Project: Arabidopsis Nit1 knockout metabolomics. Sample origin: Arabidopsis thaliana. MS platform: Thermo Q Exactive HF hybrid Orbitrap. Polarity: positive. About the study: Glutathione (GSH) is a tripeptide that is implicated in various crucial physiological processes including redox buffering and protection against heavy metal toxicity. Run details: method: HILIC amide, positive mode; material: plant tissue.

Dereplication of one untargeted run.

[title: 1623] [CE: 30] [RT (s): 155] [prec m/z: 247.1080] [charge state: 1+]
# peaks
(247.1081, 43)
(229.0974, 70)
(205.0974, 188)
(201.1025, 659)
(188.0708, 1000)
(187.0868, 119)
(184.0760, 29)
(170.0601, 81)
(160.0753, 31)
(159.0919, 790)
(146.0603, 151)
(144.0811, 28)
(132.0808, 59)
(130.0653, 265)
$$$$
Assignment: C13H14N2O3, seen as [M+H]+. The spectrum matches N-Acetyltryptophan, [nH]1cc(CC(N=C(C)O)C(=O)O)c2ccccc12 (MSI level 2). Class: Organic acids and derivatives > Carboxylic acids and derivatives.
Annotated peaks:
- 130.0653: C9H8N+ indolylmethyl (quinolinium)
- 132.0808: C9H10N+ (loss of C4H5NO3)
- 144.0811: C10H10N+ (loss of C3H5NO3)
- 146.0603: C9H8NO+ (loss of C4H7NO2)
- 159.0919: C10H11N2+ tryptophan immonium
- 160.0753: C10H10NO+ (loss of C3H5NO2)
- 170.0601: C11H8NO+ (loss of C2H7NO2)
- 184.0760: C12H10NO+ (loss of CH5NO2)
- 187.0868: C11H11N2O+ (loss of C2H4O2)
- 188.0708: C11H10NO2+ (loss of C2H5NO)
- 201.1025: C12H13N2O+ (loss of CH2O2)
- 205.0974: C11H13N2O2+ (loss of C2H2O)
- 229.0974: C13H13N2O2+ (loss of H2O)
- 247.1081: C13H15N2O3+ (precursor)

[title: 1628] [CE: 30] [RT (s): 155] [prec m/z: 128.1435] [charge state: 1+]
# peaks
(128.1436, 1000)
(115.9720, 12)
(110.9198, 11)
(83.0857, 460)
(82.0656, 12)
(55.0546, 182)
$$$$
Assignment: The ion is C8H18N+.
Annotated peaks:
- 55.0546: C4H7+ (loss of C4H11N)
- 83.0857: C6H11+ (loss of C2H7N)
- 128.1436: C8H18N+ (precursor)

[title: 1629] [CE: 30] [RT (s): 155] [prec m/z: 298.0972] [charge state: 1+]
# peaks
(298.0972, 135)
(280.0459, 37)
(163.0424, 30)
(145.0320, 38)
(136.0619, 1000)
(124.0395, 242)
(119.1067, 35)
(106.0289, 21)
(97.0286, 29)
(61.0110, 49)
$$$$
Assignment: Neutral formula C11H15N5O3S ([M+H]+); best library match 5'-methylthioadenosine, SMILES CSCC1OC(n2cnc3c(N)ncnc32)C(O)C1O. Compound class: Nucleosides, nucleotides, and analogues / 5-deoxyribonucleosides.
Annotated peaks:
- 61.0110: C2H5S+
- 97.0286: C5H5O2+
- 136.0619: C5H6N5+ protonated adenine
- 145.0320: C6H9O2S+ (loss of C5H7N5O)
- 163.0424: C6H11O3S+ (loss of C5H5N5)
- 298.0972: C11H16N5O3S+ (precursor)
